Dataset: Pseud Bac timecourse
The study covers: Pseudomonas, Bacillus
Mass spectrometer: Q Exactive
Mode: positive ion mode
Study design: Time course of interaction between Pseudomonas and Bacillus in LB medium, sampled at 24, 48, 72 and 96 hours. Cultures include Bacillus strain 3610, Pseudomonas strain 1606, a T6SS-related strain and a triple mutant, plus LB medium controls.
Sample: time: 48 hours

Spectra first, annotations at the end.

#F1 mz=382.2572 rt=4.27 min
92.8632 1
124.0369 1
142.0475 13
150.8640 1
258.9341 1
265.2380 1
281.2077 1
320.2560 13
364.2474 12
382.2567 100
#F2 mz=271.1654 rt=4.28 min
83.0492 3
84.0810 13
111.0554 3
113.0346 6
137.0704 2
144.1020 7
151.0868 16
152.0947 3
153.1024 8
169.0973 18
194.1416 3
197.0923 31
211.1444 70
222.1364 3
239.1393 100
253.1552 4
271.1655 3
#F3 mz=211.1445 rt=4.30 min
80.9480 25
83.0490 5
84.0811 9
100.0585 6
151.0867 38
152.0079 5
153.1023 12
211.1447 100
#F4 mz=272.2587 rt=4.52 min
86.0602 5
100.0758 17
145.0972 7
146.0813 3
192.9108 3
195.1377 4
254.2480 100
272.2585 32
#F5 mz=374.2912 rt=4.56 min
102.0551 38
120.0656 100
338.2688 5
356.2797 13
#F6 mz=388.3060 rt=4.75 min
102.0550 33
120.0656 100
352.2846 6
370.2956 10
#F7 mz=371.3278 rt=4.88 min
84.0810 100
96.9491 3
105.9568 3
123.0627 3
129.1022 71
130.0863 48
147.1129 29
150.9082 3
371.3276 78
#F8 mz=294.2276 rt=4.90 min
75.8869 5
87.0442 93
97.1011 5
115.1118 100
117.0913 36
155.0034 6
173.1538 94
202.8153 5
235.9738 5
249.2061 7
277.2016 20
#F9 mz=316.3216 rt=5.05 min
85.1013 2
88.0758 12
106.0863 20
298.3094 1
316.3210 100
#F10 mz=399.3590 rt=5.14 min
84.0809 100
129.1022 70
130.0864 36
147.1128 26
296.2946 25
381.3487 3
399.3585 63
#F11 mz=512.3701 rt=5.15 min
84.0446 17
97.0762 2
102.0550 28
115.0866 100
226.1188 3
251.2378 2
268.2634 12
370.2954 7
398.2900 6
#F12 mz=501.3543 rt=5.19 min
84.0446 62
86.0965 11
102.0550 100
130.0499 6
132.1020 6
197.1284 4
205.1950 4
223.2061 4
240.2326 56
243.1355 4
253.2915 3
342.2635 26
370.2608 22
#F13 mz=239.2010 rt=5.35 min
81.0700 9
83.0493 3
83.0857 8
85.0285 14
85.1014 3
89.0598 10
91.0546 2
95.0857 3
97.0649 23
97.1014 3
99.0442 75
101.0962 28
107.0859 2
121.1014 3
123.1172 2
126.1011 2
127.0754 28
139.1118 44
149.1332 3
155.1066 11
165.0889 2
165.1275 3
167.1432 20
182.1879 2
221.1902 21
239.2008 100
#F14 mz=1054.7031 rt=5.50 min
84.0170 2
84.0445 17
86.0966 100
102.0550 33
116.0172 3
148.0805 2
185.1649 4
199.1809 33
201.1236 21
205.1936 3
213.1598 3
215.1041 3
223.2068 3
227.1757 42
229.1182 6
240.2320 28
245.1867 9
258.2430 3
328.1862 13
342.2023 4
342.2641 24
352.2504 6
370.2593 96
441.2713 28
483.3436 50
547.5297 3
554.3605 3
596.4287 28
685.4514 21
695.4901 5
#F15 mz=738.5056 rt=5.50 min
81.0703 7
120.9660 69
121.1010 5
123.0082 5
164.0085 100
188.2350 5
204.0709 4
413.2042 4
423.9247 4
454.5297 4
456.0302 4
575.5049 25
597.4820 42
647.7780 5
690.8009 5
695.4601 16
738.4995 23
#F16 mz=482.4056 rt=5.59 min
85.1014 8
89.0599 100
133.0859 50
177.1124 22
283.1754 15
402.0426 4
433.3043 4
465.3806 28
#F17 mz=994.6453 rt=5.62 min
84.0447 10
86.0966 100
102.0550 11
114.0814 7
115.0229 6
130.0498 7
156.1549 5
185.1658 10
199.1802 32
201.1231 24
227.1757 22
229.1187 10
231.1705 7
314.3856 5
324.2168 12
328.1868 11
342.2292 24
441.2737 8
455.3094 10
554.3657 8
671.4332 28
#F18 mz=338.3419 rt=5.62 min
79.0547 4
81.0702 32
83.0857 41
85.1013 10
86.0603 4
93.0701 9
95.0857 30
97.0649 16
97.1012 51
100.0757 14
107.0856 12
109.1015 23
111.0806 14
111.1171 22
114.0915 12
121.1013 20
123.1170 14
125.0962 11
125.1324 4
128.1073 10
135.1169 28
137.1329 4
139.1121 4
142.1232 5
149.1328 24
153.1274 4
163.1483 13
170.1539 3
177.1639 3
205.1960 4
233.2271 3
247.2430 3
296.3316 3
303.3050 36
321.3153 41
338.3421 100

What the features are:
F1 (382.2572): C19H37NNaO5+; most likely C19H37NO5 as [M+Na]+. No structure assigned. Likely class: Carboxylic acids and derivatives.
Annotated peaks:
  382.2567: precursor
  364.2474: C19H35NNaO4+ (loss of H2O)
  320.2560: C18H35NNaO2+ (loss of CH2O3)
  142.0475: C4H9NNaO3+
  124.0369: C4H7NNaO2+
Structure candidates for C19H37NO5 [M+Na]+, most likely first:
  CCCCCCCCCCCCC(O)CC(=O)NC(C(=O)O)C(C)O (in silico) 14%
  none of these 86%
F2 (271.1654): Ion formula C13H23N2O4+; adduct and structure open.
Annotated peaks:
  271.1655: precursor
  239.1393: C12H19N2O3+ (loss of CH4O)
  211.1444: C11H19N2O2+ (loss of C2H4O2)
  197.0923: C9H13N2O3+ (loss of C4H10O)
  169.0973: C8H13N2O2+
  153.1024: C8H13N2O+
  151.0868: C8H11N2O+
  144.1020: C7H14NO2+
  113.0346: C4H5N2O2+
  84.0810: C5H10N+
F3 (211.1445): Ion formula C11H19N2O2+; adduct and structure open. May be an in-source fragment.
Annotated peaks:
  211.1447: precursor
  153.1023: C8H13N2O+ (loss of C3H6O)
  151.0867: C8H11N2O+ (loss of C3H8O)
  84.0811: C5H10N+
  83.0490: C5H7O+
F4 (272.2587): C16H34NO2+; most likely C16H33NO2 as [M+H]+. No structure assigned.
Annotated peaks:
  272.2585: precursor
  254.2480: C16H32NO+ (loss of H2O)
  100.0758: C5H10NO+
  86.0602: C4H8NO+
Structure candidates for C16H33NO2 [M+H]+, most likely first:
  CCCCCCCCCCCCN1CCOC(O)C1 (in silico) 11%
  none of these 89%
F5 (374.2912): C20H40NO5+; most likely C20H39NO5 as [M+H]+. No structure assigned. Likely class: Carboxylic acids and derivatives.
Annotated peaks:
  356.2797: C20H38NO4+ (loss of H2O)
  338.2688: C20H36NO3+ (loss of 2 H2O)
  120.0656: C4H10NO3+
  102.0551: C4H8NO2+
F6 (388.3060): C21H42NO5+; most likely C21H41NO5 as [M+H]+. No structure assigned.
Annotated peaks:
  370.2956: C21H40NO4+ (loss of H2O)
  352.2846: C21H38NO3+ (loss of 2 H2O)
  120.0656: C4H10NO3+
  102.0550: C4H8NO2+
F7 (371.3278): Ion formula C21H43N2O3+; adduct and structure open. Likely class: Carboxylic acids and derivatives.
Annotated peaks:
  371.3276: precursor
  147.1129: C6H15N2O2+
  130.0863: C6H12NO2+
  129.1022: C6H13N2O+
  84.0810: C5H10N+
F8 (294.2276): C14H32NO5+; most likely C14H28O5 as [M+NH4]+. No structure assigned.
Annotated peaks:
  277.2016: C14H29O5+ (loss of NH3)
  249.2061: C13H29O4+ (loss of CH3NO)
  173.1538: C10H21O2+
  117.0913: C6H13O2+
  115.1118: C7H15O+
  97.1011: C7H13+
  87.0442: C4H7O2+
Structure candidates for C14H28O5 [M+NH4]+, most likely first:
  2-[2-(2-butoxypropoxy)propoxy]propyl formate, CCCCOC(C)COC(C)COC(C)COC=O 9%
  CCCCOCC(C)OCC(C)OCC(C)OC=O (in silico) 7%
  CCCCOCCCOCCCOCCCOC=O (in silico) 3%
  2-[2-(2-butan-2-yloxypropoxy)propoxy]propyl formate, CCC(C)OC(C)COC(C)COC(C)COC=O 3%
  none of these 78%
F9 (316.3216): Ion formula C19H42NO2+; adduct and structure open.
Annotated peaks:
  316.3210: precursor
  85.1013: C6H13+
F10 (399.3590): [M+H]+, C23H46N2O3, CCCCCCCCCCCCCCCCC(=O)NC(CCCCN)C(=O)O, Lys-C17:0 [level 2] Chain, branch and double-bond positions are not determined.
Annotated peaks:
  399.3585: precursor
  381.3487: C23H45N2O2+ (loss of H2O)
  296.2946: C19H38NO+
  147.1128: C6H15N2O2+
  130.0864: C6H12NO2+
  129.1022: C6H13N2O+
  84.0809: C5H10N+
F11 (512.3701): C27H50N3O6+; most likely C27H49N3O6 as [M+H]+. No structure assigned. Likely class: Carboxylic acids and derivatives.
Annotated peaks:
  398.2900: C22H40NO5+
  370.2954: C21H40NO4+
  268.2634: C17H34NO+
  115.0866: C5H11N2O+
  102.0550: C4H8NO2+
  84.0446: C4H6NO+
Structure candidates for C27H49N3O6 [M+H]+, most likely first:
  CCCCCCCCCCCCCCC(O)CC(=O)NC(CCC(=O)O)C(=O)N1CCCC1C(N)=O (in silico) 6%
  CCCCCCCCCCCCCCC(O)CC(=O)NC(CCC(=O)O)C(=O)NC1CCCNC1=O (in silico) 4%
  none of these 90%
F12 (501.3543): C26H49N2O7+; most likely C26H48N2O7 as [M+H]+. No structure assigned.
Annotated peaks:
  370.2608: C20H36NO5+
  342.2635: C19H36NO4+
  240.2326: C15H30NO+
  197.1284: C10H17N2O2+
  132.1020: C6H14NO2+
  130.0499: C5H8NO3+
  102.0550: C4H8NO2+
  86.0965: C5H12N+
  84.0446: C4H6NO+
F13 (239.2010): Ion formula C15H27O2+; adduct and structure open.
Annotated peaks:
  239.2008: precursor
  221.1902: C15H25O+ (loss of H2O)
  167.1432: C11H19O+ (loss of C4H8O)
  155.1066: C9H15O2+ (loss of C6H12)
  139.1118: C9H15O+
  127.0754: C7H11O2+
  101.0962: C6H13O+
  99.0442: C5H7O2+
  97.0649: C6H9O+
  95.0857: C7H11+
  85.1014: C6H13+
  85.0285: C4H5O2+
  83.0857: C6H11+
  83.0493: C5H7O+
  81.0700: C6H9+
F14 (1054.7031): Ion formula C53H96N7O14+; adduct and structure open.
Annotated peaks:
  352.2504: C21H30N5+
  342.2641: C19H36NO4+
  342.2023: C16H28N3O5+
  328.1862: C15H26N3O5+
  245.1867: C12H25N2O3+
  240.2320: C15H30NO+
  229.1182: C10H17N2O4+
  227.1757: C12H23N2O2+
  201.1236: C9H17N2O3+
  199.1809: C11H23N2O+
  185.1649: C10H21N2O+
  102.0550: C4H8NO2+
  86.0966: C5H12N+
  84.0445: C4H6NO+
F15 (738.5056): C39H74NNaO8P+; most likely C39H74NO8P as [M+Na]+. No structure assigned.
Annotated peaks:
  738.4995: precursor
  695.4601: C37H69NaO8P+ (loss of C2H5N)
  575.5049: C37H67O4+
  164.0085: C2H8NNaO4P+
  121.1010: C9H13+
  81.0703: C6H9+
F16 (482.4056): C25H56NO7+; most likely C25H52O7 as [M+NH4]+. No structure assigned. Likely class: Organooxygen compounds.
Annotated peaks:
  465.3806: C25H53O7+ (loss of NH3)
  283.1754: C12H27O7+
  85.1014: C6H13+
Structure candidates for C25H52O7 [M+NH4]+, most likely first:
  CCCCCCCCCCCCCOCCOCCOCCOCCOCCOCCO 30%
  CC(C)CCCCCCCCCCOCCOCCOCCOCCOCCOCCO 9%
  none of these 61%
F17 (994.6453): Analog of Surfactin A (CC(C)CCCCCCCC1CC(=O)NC(CCC(=O)O)C(=O)NC(CC(C)C)C(=O)NC(CC(C)C)C(=O)NC(C(C)C)C(=O)NC(CC(=O)O)C(=O)NC(CC(C)C)C(=O)NC(CC(C)C)C(=O)O1); mass difference -14.0157, -CH2. Likely C50H87N7O13, observed as [M+H]+. The formula is firmer than the structure.
Annotated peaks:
  328.1868: C15H26N3O5+
  324.2168: C18H30NO4+
  231.1705: C11H23N2O3+
  229.1187: C10H17N2O4+
  227.1757: C12H23N2O2+
  201.1231: C9H17N2O3+
  199.1802: C11H23N2O+
  185.1658: C10H21N2O+
  130.0498: C5H8NO3+
  102.0550: C4H8NO2+
  86.0966: C5H12N+
  84.0447: C4H6NO+
F18 (338.3419): FA 22:1 amide, C22H43NO, [M+H]+ (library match). The chain is known only by its carbons and double bonds.
Annotated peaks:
  338.3421: precursor
  321.3153: C22H41O+ (loss of NH3)
  303.3050: C22H39+ (loss of H2O + NH3)
  177.1639: C13H21+
  170.1539: C10H20NO+
  163.1483: C12H19+
  153.1274: C10H17O+
  149.1328: C11H17+
  142.1232: C8H16NO+
  139.1121: C9H15O+
  137.1329: C10H17+
  135.1169: C10H15+
  128.1073: C7H14NO+
  125.1324: C9H17+
  125.0962: C8H13O+
  123.1170: C9H15+
  121.1013: C9H13+
  114.0915: C6H12NO+
  111.1171: C8H15+
  111.0806: C7H11O+
  109.1015: C8H13+
  107.0856: C8H11+
  100.0757: C5H10NO+
  97.1012: C7H13+
  97.0649: C6H9O+
  95.0857: C7H11+
  93.0701: C7H9+
  86.0603: C4H8NO+
  85.1013: C6H13+
  83.0857: C6H11+
  81.0702: C6H9+
